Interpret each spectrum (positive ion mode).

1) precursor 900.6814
97.1010 10 C7H13+
111.1168 7 C8H15+
125.1324 2
146.9819 58 C2H5NaO4P+
542.3284 6
695.6350 25
717.6160 100
780.5598 3
841.6091 94 C49H87NaO7P+ (loss of C3H9N)
900.6785 7 precursor
What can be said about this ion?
Ion C52H96NNaO7P+, likely [M+Na]+ of C52H96NO7P; structure open. Class: Glycerophospholipids. Eluted at 1441 s.

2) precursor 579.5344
95.0853 30 C7H11+
97.1009 13 C7H13+
109.1011 23 C8H13+
111.1167 6 C8H15+
123.1168 13 C9H15+
137.1326 7 C10H17+
151.1482 3 C11H19+
239.2372 11 C16H31O+
267.2683 7 C18H35O+
579.5344 100 precursor
Best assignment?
Composition C37H71O4+; not identified further. Class: Glycerolipids. Eluted at 1454 s.

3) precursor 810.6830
184.0735 9
252.2689 19 C17H34N+
264.2686 100 C18H34N+
282.2793 9 C18H36NO+
337.2741 5 C21H37O3+
384.3842 3
618.6191 3
630.6190 13 C42H80NO2+ (loss of C6H12O6)
632.6346 7 C42H82NO2+ (loss of C6H10O6)
648.6295 3
Annotation?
Lipid: HexCer 18:1;O2/24:1 (C48H91NO8, [M+H]+). Eluted at 1455 s.

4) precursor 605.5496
95.0853 31 C7H11+
97.1010 18 C7H13+
109.1011 22 C8H13+
111.1167 10 C8H15+
121.1012 12 C9H13+
123.1168 11 C9H15+
135.1169 14 C10H15+
247.2423 7 C18H31+
265.2529 15 C18H33O+
605.5505 100 precursor
Identity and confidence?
Composition C39H73O4+; not identified further. Eluted at 1462 s.

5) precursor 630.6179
252.2693 14 C17H34N+
264.2687 100 C18H34N+
265.2721 11
282.2795 22 C18H36NO+
283.2828 2
612.6094 2
What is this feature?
ceramide; Cer 18:1;O2/24:1; C42H81NO3; [M+H-H2O]+. Double-bond positions are not determined. Eluted at 1468 s.

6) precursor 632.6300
252.2692 12 C17H34N+
253.2728 5
264.2691 100 C18H34N+
265.2724 38
266.2849 57 C18H36N+
282.2797 21 C18H36NO+
283.2832 9
284.2960 10 C18H38NO+
614.6240 41 C42H80NO+ (loss of H2O)
632.6389 5 precursor
Identity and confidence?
Fragments are those of a ceramide. Mass fits Cer 18:1;O2/24:0, C42H83NO3, as [M+H-H2O]+. Double-bond positions are not determined. Eluted at 1468 s.

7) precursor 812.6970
184.0734 89
185.0779 3
252.2691 11 C17H34N+
264.2685 100 C18H34N+
282.2790 14 C18H36NO+
616.6325 3
632.6332 3
Best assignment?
Head-group and chain ions give hexosylceramide: HexCer 18:1;O2/24:0, C48H93NO8, [M+H]+. Eluted at 1470 s.

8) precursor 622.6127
236.2372 17 C16H30N+
236.7591 5
254.2452 5
264.2684 100 C18H34N+
282.2800 16 C18H36NO+
340.3491 5
347.0479 5
471.4795 7 C30H63O3+ (loss of C10H17N)
604.6085 6
622.6105 9 precursor
Identity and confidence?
Fragments are those of a ceramide. Mass fits Cer 18:1;O2/22:0, C40H79NO3, as [M+H]+. Double-bond positions are not determined. Eluted at 1474 s.

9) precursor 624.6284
95.0854 3 C7H11+
256.2640 5 C16H34NO+
266.2847 20 C18H36N+
268.3002 3 C18H38N+
284.2953 38 C18H38NO+
302.3057 6 C18H40NO2+
340.3579 21 C22H46NO+
368.3893 3 C24H50NO+
588.6091 8 C40H78NO+ (loss of 2 H2O)
606.6188 100 C40H80NO2+ (loss of H2O)
What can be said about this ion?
[M+H]+ of Cer 40:0;O2, C40H81NO3; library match, given at the level the spectrum supports. Compound class: ceramide. Eluted at 1491 s.

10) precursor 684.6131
95.0854 24 C7H11+
109.1012 16 C8H13+
183.1747 18 C12H23O+
411.3473 40 C25H47O4+
439.3789 100 C27H51O4+
440.3824 29
467.4098 99 C29H55O4+
468.4134 32
495.4415 57 C31H59O4+ (loss of C10H23NO2)
496.4446 18
Best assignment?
Lipid: TG 38:0 (C41H78O6, [M+NH4]+). Eluted at 1515 s.

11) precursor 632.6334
252.2689 12 C17H34N+
264.2686 100 C18H34N+
282.2793 20 C18H36NO+
368.3891 2
What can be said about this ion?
[M+H-H2O]+ of Cer 18:1;O2/24:0, C42H83NO3 (rule-based lipid annotation). Double-bond positions are not determined. Eluted at 1523 s.

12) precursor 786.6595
95.0852 23 C7H11+
131.0856 14 C10H11+
155.1431 12 C10H19O+
184.0735 22
201.1639 17 C15H21+
229.1800 15 C13H25O3+
313.2740 14 C19H37O3+
467.4093 100 C29H55O4+
513.3943 12 C33H53O4+
597.4877 13 C39H65O4+ (loss of C10H23NO2)
Best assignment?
Level 3: TG 46:5 | C49H84O6 | [M+NH4]+. Eluted at 1529 s.

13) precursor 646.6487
264.2687 9 C18H34N+
266.2845 13 C18H36N+
278.2844 100 C19H36N+
296.2948 20 C19H38NO+
368.3890 2
Identity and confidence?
Composition C43H84NO2+; not identified further. Class: Sphingolipids. Eluted at 1535 s.

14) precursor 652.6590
266.2846 18 C18H36N+
268.3000 5 C18H38N+
284.2952 34 C18H38NO+
302.3056 7 C18H40NO2+
368.3891 17 C24H50NO+
616.6404 7 C42H82NO+ (loss of 2 H2O)
634.6497 100 C42H84NO2+ (loss of H2O)
Best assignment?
C42H85NO3, seen as [M+H]+: Cer 42:0;O2. Belongs to ceramide. Eluted at 1538 s.

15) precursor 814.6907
95.0853 35 C7H11+
109.1012 24 C8H13+
121.1012 22 C9H13+
135.1170 19 C10H15+
183.1745 15 C12H23O+
184.0736 17
261.2216 22 C18H29O+
517.4257 91 C33H57O4+
519.4412 100 C33H59O4+
597.4878 62 C39H65O4+
Annotation?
Lipid: TG 48:5 (C51H88O6, [M+NH4]+). Eluted at 1544 s.

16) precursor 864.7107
91.0540 57 C7H7+
95.0853 100 C7H11+
109.1011 70 C8H13+
121.1012 82 C9H13+
131.0856 71 C10H11+
135.1169 56 C10H15+
519.4413 76 C33H59O4+
545.4567 100 C35H61O4+
569.4568 79 C37H61O4+
571.4726 57 C37H63O4+
What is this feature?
triacylglycerol; TG 52:8; C55H90O6; [M+NH4]+. Only the total of carbons and double bonds is known. Eluted at 1548 s.

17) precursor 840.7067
95.0853 69 C7H11+
109.1011 52 C8H13+
121.1012 56 C9H13+
135.1169 44 C10H15+
161.1327 44 C12H17+
519.4413 44 C33H59O4+
543.4411 47 C35H59O4+
545.4567 76 C35H61O4+
547.4728 100 C35H63O4+
595.4734 47 C39H63O4+
Identity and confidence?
Lipid: TG 50:6 (C53H90O6, [M+NH4]+). Eluted at 1561 s.

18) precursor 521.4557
95.0852 75 C7H11+
97.1009 26 C7H13+
109.1011 55 C8H13+
111.1167 13 C8H15+
121.1011 32 C9H13+
123.1168 24 C9H15+
135.1169 28 C10H15+
149.1324 13 C11H17+
183.1743 20 C12H23O+
521.4561 100 precursor
Annotation?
Composition C33H61O4+; not identified further. Class: Glycerolipids. Eluted at 1566 s.

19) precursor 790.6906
95.0854 34 C7H11+
109.1012 25 C8H13+
121.1013 18 C9H13+
491.4104 37 C31H55O4+
493.4260 100 C31H57O4+
494.4290 24
519.4416 60 C33H59O4+
547.4730 26 C35H63O4+
573.4881 42 C37H65O4+
601.5197 25 C39H69O4+ (loss of C10H23NO2)
Which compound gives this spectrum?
triacylglycerol; TG 46:3; C49H88O6; [M+NH4]+. Eluted at 1567 s.

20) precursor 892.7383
95.0853 45 C7H11+
109.1011 28 C8H13+
121.1012 37 C9H13+
131.0857 31 C10H11+
135.1169 33 C10H15+
311.2583 34 C19H35O3+
317.2089 32
337.2741 29 C21H37O3+
571.4732 29 C37H63O4+
573.4879 100 C37H65O4+
What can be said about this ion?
Lipid: TG 54:8 (C57H94O6, [M+NH4]+). Eluted at 1576 s.

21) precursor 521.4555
95.0853 66 C7H11+
97.1009 25 C7H13+
109.1011 53 C8H13+
111.1168 12 C8H15+
121.1011 31 C9H13+
123.1168 25 C9H15+
135.1169 31 C10H15+
149.1325 14 C11H17+
183.1744 14 C12H23O+
521.4565 100 precursor
Identity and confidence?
Composition C33H61O4+; not identified further. Eluted at 1601 s.

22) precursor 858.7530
95.0854 21 C7H11+
109.1012 15 C8H13+
121.1013 11 C9H13+
123.1169 11 C9H15+
263.2374 14 C18H31O+
559.4725 14 C36H63O4+
561.4883 100 C36H65O4+
573.4880 23 C37H65O4+
587.5037 27 C38H67O4+
599.5042 38 C39H67O4+
What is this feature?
triacylglycerol; TG 51:4; C54H96O6; [M+NH4]+. Eluted at 1623 s.

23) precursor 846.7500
523.4716 37 C33H63O4+
524.4756 91
525.4785 78
547.4698 44 C35H63O4+
552.5065 36
553.5106 36
572.4757 56
573.4819 100
575.5018 41 C37H67O4+
577.5171 48 C37H69O4+
Which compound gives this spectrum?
triacylglycerol; TG 50:3; C53H96O6; [M+NH4]+. Eluted at 1627 s.

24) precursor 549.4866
95.0852 63 C7H11+
97.1009 29 C7H13+
109.1011 40 C8H13+
121.1011 33 C9H13+
123.1168 25 C9H15+
135.1169 33 C10H15+
137.1325 15 C10H17+
149.1325 14 C11H17+
237.2215 15 C16H29O+
549.4872 100 precursor
What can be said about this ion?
Composition C35H65O4+; not identified further. Class: Glycerolipids. Eluted at 1633 s.

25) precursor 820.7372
95.0853 26 C7H11+
109.1010 19 C8H13+
123.1167 13 C9H15+
211.2060 12 C14H27O+
263.2369 12 C18H31O+
521.4566 34 C33H61O4+
523.4722 94 C33H63O4+
547.4722 100 C35H63O4+
549.4876 35 C35H65O4+
575.5031 79 C37H67O4+
Identity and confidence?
triacylglycerol; TG 48:2; C51H94O6; [M+NH4]+. Sum composition; the individual chains are not resolved. Eluted at 1639 s.

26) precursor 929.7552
353.2458 2
577.5193 6
599.5010 6
603.5342 2
625.5184 10
647.5011 14
648.5054 2
651.5349 6
673.5170 12 C43H70NaO4+
929.7570 100 precursor
Identity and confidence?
Ion formula probably C59H102NaO6+. Eluted at 1658 s.

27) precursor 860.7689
95.0853 32 C7H11+
109.1011 27 C8H13+
121.1012 19 C9H13+
135.1169 19 C10H15+
561.4882 70 C36H65O4+
563.5038 100 C36H67O4+
575.5035 48 C37H67O4+
587.5037 65 C38H67O4+
601.5190 45 C39H69O4+
603.5343 19 C39H71O4+
What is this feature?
Lipid: TG 51:3 (C54H98O6, [M+NH4]+). Only the total of carbons and double bonds is known. Eluted at 1659 s.

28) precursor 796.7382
95.0853 10 C7H11+
97.1010 4
109.1011 8 C8H13+
123.1169 5 C9H15+
211.2059 7 C14H27O+
239.2371 10 C16H31O+
495.4411 13 C31H59O4+
523.4724 100 C33H63O4+
551.5038 48 C35H67O4+
579.5345 8 C37H71O4+
Annotation?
[M+NH4]+ of TG 46:0, C49H94O6 (rule-based lipid annotation). Eluted at 1665 s.

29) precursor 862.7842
95.0853 20 C7H11+
109.1011 15 C8H13+
135.1169 10 C10H15+
265.2526 15 C18H33O+
563.5038 100 C36H67O4+
565.5187 35 C36H69O4+
575.5034 32 C37H67O4+
577.5190 44 C37H69O4+
589.5195 69 C38H69O4+
603.5347 28 C39H71O4+
Best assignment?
Level 3: TG 51:2 | C54H100O6 | [M+NH4]+. Eluted at 1684 s.

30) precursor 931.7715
339.2898 3 C21H39O3+
341.3056 3 C21H41O3+
605.5508 10
625.5195 6
627.5337 13
647.5013 16 C41H68NaO4+
648.5051 4
649.5173 14
650.5209 4
931.7734 100 precursor
Annotation?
Ion C59H104NaO6+, likely [M+Na]+ of C59H104O6; structure open. Class: Glycerolipids. Eluted at 1689 s.

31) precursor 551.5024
95.0853 32 C7H11+
97.1009 10 C7H13+
109.1011 25 C8H13+
111.1168 4 C8H15+
123.1169 15 C9H15+
137.1326 8 C10H17+
151.1482 3 C11H19+
221.2265 4 C16H29+
239.2373 23 C16H31O+
551.5040 100 precursor
Best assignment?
Composition C35H67O4+; not identified further. Class: Glycerolipids. Eluted at 1693 s.

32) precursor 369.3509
95.0853 8 C7H11+
109.1011 11 C8H13+
135.1169 15 C10H15+
147.1170 20 C11H15+
149.1326 9 C11H17+
161.1326 20 C12H17+
175.1483 10 C13H19+ (loss of C14H26)
215.1797 8 C16H23+ (loss of C11H22)
243.2108 8 C18H27+ (loss of C9H18)
369.3520 100 precursor
Annotation?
Composition C27H45+; not identified further. Class: Steroids and steroid derivatives. Eluted at 1698 s.

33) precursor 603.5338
95.0853 35 C7H11+
97.1009 18 C7H13+
109.1011 25 C8H13+
121.1012 26 C9H13+
123.1168 12 C9H15+
135.1169 26 C10H15+
149.1326 14 C11H17+
247.2423 13 C18H31+
265.2526 28 C18H33O+
603.5345 100 precursor
Best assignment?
Composition C39H71O4+; not identified further. Class: Glycerolipids. Eluted at 1699 s.

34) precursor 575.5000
95.0853 13 C7H11+
97.1010 4 C7H13+
109.1011 9 C8H13+
121.1012 4 C9H13+
123.1169 7 C9H15+
135.1169 4 C10H15+
137.1327 4 C10H17+
239.2374 7 C16H31O+
263.2373 10 C18H31O+
575.5037 100 precursor
Which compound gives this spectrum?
Ion C37H67O4+, likely [M+H-H2O]+ of C37H68O5; structure open. Class: Glycerolipids. Eluted at 1700 s.

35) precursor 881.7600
575.5046 4 C37H67O4+
577.5196 13
578.5226 2
579.5350 4
597.4858 5 C37H66NaO4+
599.5015 12
601.5174 3
603.5350 11
625.5170 12 C39H70NaO4+
881.7571 100 precursor
What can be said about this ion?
Ion C55H102NaO6+, likely [M+Na]+ of C55H102O6; structure open. Eluted at 1704 s.

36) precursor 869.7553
563.5042 3 C36H67O4+
565.5193 10
577.5198 8
585.4861 3 C36H66NaO4+
587.5014 9
591.5356 10 C38H71O4+
592.5394 2
599.5015 8 C37H68NaO4+
613.5170 9 C38H70NaO4+
869.7573 100 precursor
What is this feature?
Ion C54H102NaO6+, likely [M+Na]+ of C54H102O6; structure open. Class: Glycerolipids. Eluted at 1712 s.

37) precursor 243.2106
95.0853 4 C7H11+ (loss of C11H16)
109.1011 4 C8H13+ (loss of C10H14)
121.1012 4 C9H13+ (loss of C9H14)
133.1013 5 C10H13+ (loss of C8H14)
135.1169 10 C10H15+ (loss of C8H12)
147.1170 13 C11H15+ (loss of C7H12)
149.1326 5 C11H17+ (loss of C7H10)
161.1326 11 C12H17+ (loss of C6H10)
187.1481 6 C14H19+ (loss of C4H8)
243.2108 100 precursor
Best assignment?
Composition C18H27+; not identified further. Eluted at 1716 s.

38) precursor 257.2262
95.0853 3 C7H11+ (loss of C12H18)
109.1011 4 C8H13+ (loss of C11H16)
121.1012 3 C9H13+ (loss of C10H16)
135.1170 7 C10H15+ (loss of C9H14)
147.1170 10 C11H15+ (loss of C8H14)
149.1325 6 C11H17+ (loss of C8H12)
161.1326 11 C12H17+ (loss of C7H12)
175.1482 8 C13H19+ (loss of C6H10)
201.1640 5 C15H21+ (loss of C4H8)
257.2265 100 precursor
What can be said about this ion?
Composition C19H29+; not identified further. Class: Steroids and steroid derivatives. Eluted at 1718 s.

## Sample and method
Organism or sample type: Homo sapiens
Mass spectrometer: LTQ Velos ETD
Clinical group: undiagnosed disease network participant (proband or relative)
Material: blood plasma
Method: LC-MS/MS lipidomics, positive mode
Project: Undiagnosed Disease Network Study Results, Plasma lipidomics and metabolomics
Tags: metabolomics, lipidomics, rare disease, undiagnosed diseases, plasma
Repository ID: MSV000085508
